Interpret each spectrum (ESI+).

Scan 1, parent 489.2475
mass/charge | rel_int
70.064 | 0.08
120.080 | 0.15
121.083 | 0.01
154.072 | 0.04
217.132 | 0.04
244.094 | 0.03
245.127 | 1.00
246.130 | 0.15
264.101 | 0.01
Ion formula C28H33N4O4+; adduct and structure open. Confidence 1.00. tR 4.1 min.
Assigned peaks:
  70.064: C4H8N+
  120.080: C8H10N+
  217.132: C13H17N2O+
  245.127: C14H17N2O2+

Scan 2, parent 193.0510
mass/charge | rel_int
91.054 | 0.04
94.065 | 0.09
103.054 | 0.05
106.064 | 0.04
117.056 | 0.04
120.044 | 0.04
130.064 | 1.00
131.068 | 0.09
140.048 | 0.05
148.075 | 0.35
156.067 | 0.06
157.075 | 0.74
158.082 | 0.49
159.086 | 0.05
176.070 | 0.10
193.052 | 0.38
Ion C10H10ClN2+, likely [M+H]+ of C10H9ClN2; structure open. Confidence 0.97. tR 4.6 min.
Assigned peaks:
  94.065: C6H8N+ (loss of C4H2ClN)
  103.054: C8H7+ (loss of C2H3ClN2)
  130.064: C9H8N+ (loss of CH2ClN)
  157.075: C10H9N2+ (loss of HCl)
  193.052: C10H10ClN2+ (precursor)

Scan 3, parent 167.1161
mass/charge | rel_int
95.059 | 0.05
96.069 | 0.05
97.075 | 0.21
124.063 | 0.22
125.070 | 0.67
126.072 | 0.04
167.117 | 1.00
Ion C9H15N2O+, likely [M+H]+ of C9H14N2O; structure open. Confidence 1.00. tR 4.5 min.
Assigned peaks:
  95.059: C5H7N2+ (loss of C4H8O)
  97.075: C5H9N2+ (loss of C4H6O)
  125.070: C6H9N2O+ (loss of C3H6)
  167.117: C9H15N2O+ (precursor)
Chance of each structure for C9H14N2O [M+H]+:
  0.42 3-Isobutyl-2-methoxypyrazine, COc1nccnc1CC(C)C
  0.08 5-methyl-3-(2-methylpropyl)-1H-pyrazin-2-one, Cc1c[nH]c(=O)c(CC(C)C)n1
  0.05 1-methyl-3-(2-methylpropyl)pyrazin-2-one, CC(C)Cc1nccn(C)c1=O
  0.03 Cc1cnc(CC(C)C)c(=O)[nH]1 (in silico)
  0.03 Cc1ncc(CC(C)C)nc1O (in silico)
  0.39 none of these

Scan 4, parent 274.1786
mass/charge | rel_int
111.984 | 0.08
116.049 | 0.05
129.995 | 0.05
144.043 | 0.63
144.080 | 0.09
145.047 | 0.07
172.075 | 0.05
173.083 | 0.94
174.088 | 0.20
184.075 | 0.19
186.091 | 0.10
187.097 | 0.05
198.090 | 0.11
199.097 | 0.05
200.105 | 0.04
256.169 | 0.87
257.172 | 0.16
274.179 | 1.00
Ion C17H24NO2+, likely [M+H]+ of C17H23NO2; structure open. Confidence 0.78. tR 7.5 min.
Assigned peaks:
  116.049: C8H6N+
  144.043: C9H6NO+
  144.080: C10H10N+
  172.075: C11H10NO+
  186.091: C12H12NO+ (loss of C5H12O)
  200.105: C13H14NO+ (loss of C4H10O)
  256.169: C17H22NO+ (loss of H2O)
  274.179: C17H24NO2+ (precursor)

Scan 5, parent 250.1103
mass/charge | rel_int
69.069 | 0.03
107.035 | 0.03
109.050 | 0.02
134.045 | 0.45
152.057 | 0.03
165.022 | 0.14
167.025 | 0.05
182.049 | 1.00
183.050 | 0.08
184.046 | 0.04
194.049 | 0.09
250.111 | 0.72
Ion C11H16N5S+, likely [M+H]+ of C11H15N5S; structure open. Confidence 0.98. tR 7.2 min.
Assigned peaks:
  134.045: C5H4N5+
  165.022: C6H5N4S+ (loss of C5H11N)
  182.049: C6H8N5S+ (loss of C5H8)
  194.049: C7H8N5S+ (loss of C4H8)
  250.111: C11H16N5S+ (precursor)
Chance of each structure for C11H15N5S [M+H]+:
  0.34 N-(3-methylbut-2-enyl)-2-methylsulfanyl-7H-purin-6-amine, CSc1nc(NCC=C(C)C)c2[nH]cnc2n1
  0.66 none of these

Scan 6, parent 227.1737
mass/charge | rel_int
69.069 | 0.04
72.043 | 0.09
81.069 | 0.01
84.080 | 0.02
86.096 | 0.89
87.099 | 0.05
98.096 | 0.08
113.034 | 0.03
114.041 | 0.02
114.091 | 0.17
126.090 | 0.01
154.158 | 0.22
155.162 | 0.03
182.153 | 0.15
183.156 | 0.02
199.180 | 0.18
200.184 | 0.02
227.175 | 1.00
Ion formula C12H23N2O2+; adduct and structure open. Confidence 1.00. tR 5.8 min.
Assigned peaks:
  69.069: C5H9+
  72.043: C3H6NO+
  86.096: C5H12N+
  98.096: C6H12N+
  114.091: C6H12NO+
  154.158: C10H20N+ (loss of C2H3NO2)
  182.153: C11H20NO+ (loss of CH3NO)
  199.180: C11H23N2O+ (loss of CO)
  227.175: C12H23N2O2+ (precursor)

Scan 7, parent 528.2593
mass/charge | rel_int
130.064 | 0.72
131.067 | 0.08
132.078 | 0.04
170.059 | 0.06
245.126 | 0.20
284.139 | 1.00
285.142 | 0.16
Ion formula C30H34N5O4+; adduct and structure open. Likely class: Carboxylic acids and derivatives. Confidence 0.96. tR 4.7 min.
Assigned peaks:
  130.064: C9H8N+
  170.059: C11H8NO+
  245.126: C14H17N2O2+

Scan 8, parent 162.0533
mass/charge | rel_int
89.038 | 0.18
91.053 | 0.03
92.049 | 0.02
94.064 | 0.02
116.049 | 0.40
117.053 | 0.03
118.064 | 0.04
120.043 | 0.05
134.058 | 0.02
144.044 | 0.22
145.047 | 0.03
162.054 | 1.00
Ion C9H8NO2+, likely [M+H]+ of C9H7NO2; structure open. Confidence 1.00. tR 4.0 min.
Assigned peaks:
  89.038: C7H5+ (loss of C2H3NO2)
  91.053: C7H7+ (loss of C2HNO2)
  92.049: C6H6N+ (loss of C3H2O2)
  116.049: C8H6N+ (loss of CH2O2)
  118.064: C8H8N+ (loss of CO2)
  120.043: C7H6NO+ (loss of C2H2O)
  134.058: C8H8NO+ (loss of CO)
  144.044: C9H6NO+ (loss of H2O)
  162.054: C9H8NO2+ (precursor)

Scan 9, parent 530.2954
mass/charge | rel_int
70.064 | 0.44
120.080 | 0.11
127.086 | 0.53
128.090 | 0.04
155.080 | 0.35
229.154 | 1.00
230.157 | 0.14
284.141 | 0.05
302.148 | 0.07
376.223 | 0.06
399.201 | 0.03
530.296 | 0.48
Ion C27H40N5O6+, likely [M+H]+ of C27H39N5O6; structure open. Confidence 1.00. tR 5.9 min.
Assigned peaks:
  70.064: C4H8N+
  120.080: C8H10N+
  127.086: C6H11N2O+
  155.080: C7H11N2O2+
  229.154: C11H21N2O3+
  302.148: C16H20N3O3+
  530.296: C27H40N5O6+ (precursor)
Chance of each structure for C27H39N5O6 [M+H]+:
  0.49 CCC(C)C(NC(=O)C1CCCN1C(=O)C(Cc1ccccc1)NC(=O)C1CCCN1C(=O)CN)C(=O)O
  0.21 CC(C)CC(NC(=O)C1CCCN1C(=O)C(Cc1ccccc1)NC(=O)C1CCCN1C(=O)CN)C(=O)O
  0.30 none of these

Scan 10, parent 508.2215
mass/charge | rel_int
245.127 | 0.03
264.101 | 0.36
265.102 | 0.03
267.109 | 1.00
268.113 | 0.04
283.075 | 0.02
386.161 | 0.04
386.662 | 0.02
No annotation. tR 4.4 min.

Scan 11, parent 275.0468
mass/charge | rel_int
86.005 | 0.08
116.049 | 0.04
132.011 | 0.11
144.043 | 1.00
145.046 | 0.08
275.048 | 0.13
Ion C13H11N2O3S+, likely [M+H]+ of C13H10N2O3S; structure open. Confidence 0.98. tR 6.7 min.
Assigned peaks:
  86.005: C3H4NS+
  132.011: C4H6NO2S+
  144.043: C9H6NO+
  275.048: C13H11N2O3S+ (precursor)
Chance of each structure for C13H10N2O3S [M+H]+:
  0.49 Indolokine A4, O=C(C1=NC(C(=O)O)CS1)c1c[nH]c2ccccc12
  0.51 none of these

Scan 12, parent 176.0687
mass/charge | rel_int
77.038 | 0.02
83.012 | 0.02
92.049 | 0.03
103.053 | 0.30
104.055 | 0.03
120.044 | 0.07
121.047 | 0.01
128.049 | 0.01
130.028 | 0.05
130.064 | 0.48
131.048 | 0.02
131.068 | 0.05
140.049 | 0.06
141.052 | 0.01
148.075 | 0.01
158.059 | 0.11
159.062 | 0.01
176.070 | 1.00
Ion C10H10NO2+, likely [M+H]+ of C10H9NO2; structure open. Confidence 1.00. tR 4.5 min.
Assigned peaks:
  83.012: C4H3O2+ (loss of C6H7N)
  92.049: C6H6N+ (loss of C4H4O2)
  103.053: C8H7+ (loss of C2H3NO2)
  120.044: C7H6NO+ (loss of C3H4O)
  130.064: C9H8N+ (loss of CH2O2)
  131.048: C9H7O+ (loss of CH3NO)
  140.049: C10H6N+ (loss of 2 H2O)
  158.059: C10H8NO+ (loss of H2O)
  176.070: C10H10NO2+ (precursor)
Chance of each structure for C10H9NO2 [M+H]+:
  0.35 4-hydroxy-3-methyl-1H-quinolin-2-one, Cc1c(O)c2ccccc2[nH]c1=O
  0.03 7-hydroxy-8-methyl-1H-quinolin-2-one, Cc1c(O)ccc2ccc(=O)[nH]c12
  0.62 none of these

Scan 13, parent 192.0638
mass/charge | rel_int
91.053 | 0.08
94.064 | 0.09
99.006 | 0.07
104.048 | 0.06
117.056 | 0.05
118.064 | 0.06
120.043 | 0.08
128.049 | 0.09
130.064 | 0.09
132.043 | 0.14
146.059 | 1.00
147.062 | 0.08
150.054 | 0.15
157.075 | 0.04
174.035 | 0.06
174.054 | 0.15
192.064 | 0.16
Ion C10H10NO3+, likely [M+H]+ of C10H9NO3; structure open. Confidence 0.85. tR 5.3 min.
Assigned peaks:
  91.053: C7H7+
  94.064: C6H8N+ (loss of C4H2O3)
  99.006: C4H3O3+ (loss of C6H7N)
  104.048: C7H6N+ (loss of C3H4O3)
  118.064: C8H8N+ (loss of C2H2O3)
  120.043: C7H6NO+ (loss of C3H4O2)
  128.049: C9H6N+ (loss of CH2O2 + H2O)
  130.064: C9H8N+ (loss of CH2O3)
  132.043: C8H6NO+ (loss of C2H4O2)
  146.059: C9H8NO+ (loss of CH2O2)
  150.054: C8H8NO2+ (loss of C2H2O)
  174.054: C10H8NO2+ (loss of H2O)
  192.064: C10H10NO3+ (precursor)

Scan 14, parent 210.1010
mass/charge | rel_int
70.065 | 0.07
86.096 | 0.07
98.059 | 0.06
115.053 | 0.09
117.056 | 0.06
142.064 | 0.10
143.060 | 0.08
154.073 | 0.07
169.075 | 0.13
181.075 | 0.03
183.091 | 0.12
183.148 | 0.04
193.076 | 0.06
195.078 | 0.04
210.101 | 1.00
Ion formula C13H12N3+; adduct and structure open. Confidence 1.00. tR 7.5 min.
Assigned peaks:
  115.053: C9H7+ (loss of C4H5N3)
  142.064: C10H8N+ (loss of C3H4N2)
  143.060: C9H7N2+ (loss of C4H5N)
  169.075: C11H9N2+ (loss of C2H3N)
  181.075: C12H9N2+ (loss of CH3N)
  183.091: C12H11N2+ (loss of HCN)
  193.076: C13H9N2+ (loss of NH3)
  210.101: C13H12N3+ (precursor)

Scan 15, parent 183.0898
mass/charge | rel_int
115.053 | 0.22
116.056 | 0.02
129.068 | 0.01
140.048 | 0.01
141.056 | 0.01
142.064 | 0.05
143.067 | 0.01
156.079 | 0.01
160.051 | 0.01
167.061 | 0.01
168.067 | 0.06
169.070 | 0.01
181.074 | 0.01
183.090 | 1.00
C12H10N2, seen as [M+H]+; assigned to Harman, Cc1nccc2c1[nH]c1ccccc12. Confidence 0.93. tR 4.3 min.
Assigned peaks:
  115.053: C9H7+ (loss of C3H4N2)
  142.064: C10H8N+ (loss of C2H3N)
  156.079: C11H10N+ (loss of HCN)
  167.061: C11H7N2+ (loss of CH4)
  183.090: C12H11N2+ (precursor)
Chance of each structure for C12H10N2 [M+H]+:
  0.93 Harman, Cc1nccc2c1[nH]c1ccccc12
  0.07 none of these

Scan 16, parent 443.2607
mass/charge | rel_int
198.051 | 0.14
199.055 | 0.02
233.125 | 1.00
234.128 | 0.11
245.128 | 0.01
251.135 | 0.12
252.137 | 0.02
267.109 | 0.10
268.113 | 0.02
Ion formula C22H36N4NaO4+; adduct and structure open. Confidence 0.97. tR 4.0 min.

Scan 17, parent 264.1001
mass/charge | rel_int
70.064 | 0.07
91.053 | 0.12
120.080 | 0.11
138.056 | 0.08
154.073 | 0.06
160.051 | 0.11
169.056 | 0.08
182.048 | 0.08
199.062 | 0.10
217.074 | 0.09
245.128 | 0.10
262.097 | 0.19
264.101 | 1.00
Not annotated. tR 4.7 min.

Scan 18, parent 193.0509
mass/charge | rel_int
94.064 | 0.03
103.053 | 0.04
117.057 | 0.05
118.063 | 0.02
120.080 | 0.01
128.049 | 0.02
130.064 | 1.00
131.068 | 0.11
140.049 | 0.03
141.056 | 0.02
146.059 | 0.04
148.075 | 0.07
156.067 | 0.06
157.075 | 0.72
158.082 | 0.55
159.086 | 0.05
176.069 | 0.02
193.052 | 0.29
Ion C10H10ClN2+, likely [M+H]+ of C10H9ClN2; structure open. Confidence 0.99. tR 4.9 min.
Assigned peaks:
  130.064: C9H8N+ (loss of CH2ClN)
  157.075: C10H9N2+ (loss of HCl)
  193.052: C10H10ClN2+ (precursor)

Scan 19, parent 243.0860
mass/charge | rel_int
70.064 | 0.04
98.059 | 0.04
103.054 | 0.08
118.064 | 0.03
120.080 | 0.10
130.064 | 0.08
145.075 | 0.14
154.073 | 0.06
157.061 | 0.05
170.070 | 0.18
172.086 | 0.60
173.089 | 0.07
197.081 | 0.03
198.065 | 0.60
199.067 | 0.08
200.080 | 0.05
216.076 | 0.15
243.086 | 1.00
[M+H]+ of lumichrome (C12H10N4O2); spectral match. Cc1cc2nc3nc(O)nc(O)c3nc2cc1C. tR 5.4 min.
Assigned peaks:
  103.054: C8H7+
  118.064: C8H8N+
  130.064: C9H8N+
  145.075: C9H9N2+ (loss of C3H2N2O2)
  170.070: C10H8N3+ (loss of C2H3NO2)
  172.086: C10H10N3+ (loss of C2HNO2)
  197.081: C11H9N4+ (loss of CH2O2)
  198.065: C11H8N3O+ (loss of CH3NO)
  200.080: C11H10N3O+ (loss of HNCO)
  216.076: C11H10N3O2+ (loss of HCN)
  243.086: C12H11N4O2+ (precursor)

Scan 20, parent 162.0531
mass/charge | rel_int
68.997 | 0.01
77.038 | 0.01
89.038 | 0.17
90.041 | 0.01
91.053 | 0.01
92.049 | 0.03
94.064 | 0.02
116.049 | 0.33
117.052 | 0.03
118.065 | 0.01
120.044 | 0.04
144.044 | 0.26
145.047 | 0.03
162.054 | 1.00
Ion C9H8NO2+, likely [M+H]+ of C9H7NO2; structure open. Confidence 1.00. tR 4.5 min.
Assigned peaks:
  89.038: C7H5+ (loss of C2H3NO2)
  92.049: C6H6N+ (loss of C3H2O2)
  116.049: C8H6N+ (loss of CH2O2)
  120.044: C7H6NO+ (loss of C2H2O)
  144.044: C9H6NO+ (loss of H2O)
  162.054: C9H8NO2+ (precursor)

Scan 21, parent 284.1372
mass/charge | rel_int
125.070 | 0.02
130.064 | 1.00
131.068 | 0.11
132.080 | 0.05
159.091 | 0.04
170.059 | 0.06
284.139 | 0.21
C16H17N3O2, seen as [M+H]+. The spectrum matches cyclo(L-Trp-L-Pro), O=C1NC(Cc2c[nH]c3ccccc23)C(=O)N2CCCC12 (MSI level 2). tR 5.0 min.
Assigned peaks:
  125.070: C6H9N2O+
  130.064: C9H8N+ indolylmethyl (quinolinium)
  132.080: C9H10N+
  159.091: C10H11N2+ tryptophan immonium
  170.059: C11H8NO+
  284.139: C16H18N3O2+ (precursor)

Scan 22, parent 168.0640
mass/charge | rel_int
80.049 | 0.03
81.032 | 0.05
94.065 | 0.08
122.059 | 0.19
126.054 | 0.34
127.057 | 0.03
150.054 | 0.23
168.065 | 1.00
Ion C8H10NO3+, likely [M+H]+ of C8H9NO3; structure open. Confidence 0.99. tR 5.4 min.
Assigned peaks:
  80.049: C5H6N+ (loss of C3H4O3)
  81.032: C5H5O+ (loss of C3H5NO2)
  94.065: C6H8N+ (loss of C2H2O3)
  122.059: C7H8NO+ (loss of CH2O2)
  126.054: C6H8NO2+ (loss of C2H2O)
  150.054: C8H8NO2+ (loss of H2O)
  168.065: C8H10NO3+ (precursor)
Chance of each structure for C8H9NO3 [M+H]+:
  0.06 2-acetyl-3-hydroxy-1-methylpyridin-4-one, CC(=O)c1c(O)c(=O)ccn1C
  0.05 Pyridoxal, Cc1ncc(CO)c(C=O)c1O
  0.89 none of these

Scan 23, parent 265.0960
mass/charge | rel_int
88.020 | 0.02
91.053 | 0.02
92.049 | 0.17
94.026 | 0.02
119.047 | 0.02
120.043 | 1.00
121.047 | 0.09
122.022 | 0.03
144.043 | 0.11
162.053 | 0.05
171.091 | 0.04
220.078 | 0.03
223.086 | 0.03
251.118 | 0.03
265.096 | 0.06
Ion C16H13N2O2+, likely [M+H]+ of C16H12N2O2; structure open. Confidence 0.95. tR 7.1 min.
Assigned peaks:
  92.049: C6H6N+
  120.043: C7H6NO+
  144.043: C9H6NO+
  162.053: C9H8NO2+
  265.096: C16H13N2O2+ (precursor)

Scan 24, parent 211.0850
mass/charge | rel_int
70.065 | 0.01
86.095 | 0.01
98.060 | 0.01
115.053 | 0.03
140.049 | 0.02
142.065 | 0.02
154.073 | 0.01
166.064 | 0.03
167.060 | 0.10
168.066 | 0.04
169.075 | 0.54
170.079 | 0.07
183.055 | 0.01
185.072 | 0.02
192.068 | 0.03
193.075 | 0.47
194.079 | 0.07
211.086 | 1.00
Level 2: 1-acetyl beta carboline | C13H10N2O | [M+H]+ | CC(=O)c1nccc2c1[nH]c1ccccc12. tR 7.7 min.
Assigned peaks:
  166.064: C12H8N+ (loss of CH3NO)
  167.060: C11H7N2+ (loss of C2H4O)
  169.075: C11H9N2+ (loss of C2H2O)
  185.072: C11H9N2O+ (loss of C2H2)
  193.075: C13H9N2+ (loss of H2O)
  211.086: C13H11N2O+ (precursor)

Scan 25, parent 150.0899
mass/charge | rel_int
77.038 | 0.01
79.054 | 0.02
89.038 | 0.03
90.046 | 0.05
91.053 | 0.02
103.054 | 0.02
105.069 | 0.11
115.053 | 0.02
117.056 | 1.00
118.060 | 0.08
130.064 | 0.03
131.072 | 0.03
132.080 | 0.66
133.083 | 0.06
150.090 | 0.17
Ion C9H12NO+, likely [M+H]+ of C9H11NO; structure open. Confidence 1.00. tR 6.7 min.
Assigned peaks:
  105.069: C8H9+ (loss of CH3NO)
  132.080: C9H10N+ (loss of H2O)
  150.090: C9H12NO+ (precursor)
Chance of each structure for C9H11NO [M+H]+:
  0.37 Cathinone, CC(N)C(=O)c1ccccc1
  0.05 2-amino-1-(4-methylphenyl)ethanone, Cc1ccc(C(=O)CN)cc1
  0.04 2-(methylamino)-1-phenylethanone, CNCC(=O)c1ccccc1
  0.54 none of these

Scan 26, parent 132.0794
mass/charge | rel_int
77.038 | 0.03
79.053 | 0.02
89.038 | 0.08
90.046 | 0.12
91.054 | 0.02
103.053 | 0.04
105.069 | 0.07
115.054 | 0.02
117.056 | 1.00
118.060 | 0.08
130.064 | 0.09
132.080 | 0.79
Ion formula C9H10N+; adduct and structure open. Likely class: Indoles and derivatives. Confidence 1.00. tR 6.7 min.
Assigned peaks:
  89.038: C7H5+ (loss of C2H5N)
  105.069: C8H9+ (loss of HCN)
  132.080: C9H10N+ (precursor)

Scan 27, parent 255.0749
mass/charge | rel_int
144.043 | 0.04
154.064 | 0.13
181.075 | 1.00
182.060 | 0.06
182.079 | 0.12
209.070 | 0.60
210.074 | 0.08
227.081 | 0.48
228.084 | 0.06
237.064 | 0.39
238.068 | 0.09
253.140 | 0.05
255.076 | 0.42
Ion C14H11N2O3+, likely [M+H]+ of C14H10N2O3; structure open. Confidence 0.98. tR 7.4 min.
Assigned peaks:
  154.064: C11H8N+
  181.075: C12H9N2+ (loss of C2H2O3)
  182.060: C12H8NO+ (loss of C2H3NO2)
  209.070: C13H9N2O+ (loss of CH2O2)
  227.081: C13H11N2O2+ (loss of CO)
  237.064: C14H9N2O2+ (loss of H2O)
  255.076: C14H11N2O3+ (precursor)
Chance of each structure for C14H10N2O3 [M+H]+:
  0.15 9H-Pyrido(3,4-b)indole-3-carboxylic acid, 1-acetyl-, CC(=O)c1nc(C(=O)O)cc2c1[nH]c1ccccc12
  0.10 O=C(O)c1cc2c([nH]c3ccccc32)c(C=CO)n1 (in silico)
  0.75 none of these

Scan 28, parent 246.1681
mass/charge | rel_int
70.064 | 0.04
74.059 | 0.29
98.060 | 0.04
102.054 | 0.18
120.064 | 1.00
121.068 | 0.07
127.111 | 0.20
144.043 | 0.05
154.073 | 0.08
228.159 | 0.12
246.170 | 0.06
Ion formula C12H24NO4+; adduct and structure open. Confidence 0.92. tR 6.3 min.
Assigned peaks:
  74.059: C3H8NO+
  102.054: C4H8NO2+
  120.064: C4H10NO3+
  127.111: C8H15O+
  228.159: C12H22NO3+ (loss of H2O)
  246.170: C12H24NO4+ (precursor)

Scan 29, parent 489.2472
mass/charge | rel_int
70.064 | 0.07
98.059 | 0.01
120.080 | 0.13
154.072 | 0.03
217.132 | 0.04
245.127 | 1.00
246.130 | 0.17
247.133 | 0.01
Ion formula C28H33N4O4+; adduct and structure open. Likely class: Carboxylic acids and derivatives. Confidence 1.00. tR 4.6 min.
Assigned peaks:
  70.064: C4H8N+
  120.080: C8H10N+
  217.132: C13H17N2O+
  245.127: C14H17N2O2+

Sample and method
Organism: Burkholderia
MS platform: impact
Extract: ethyl acetate
Time: 48 h
Medium: LB
Data set: Burkholderia trimethoprim LB
Keywords: Burkholderia, Trimethoprim
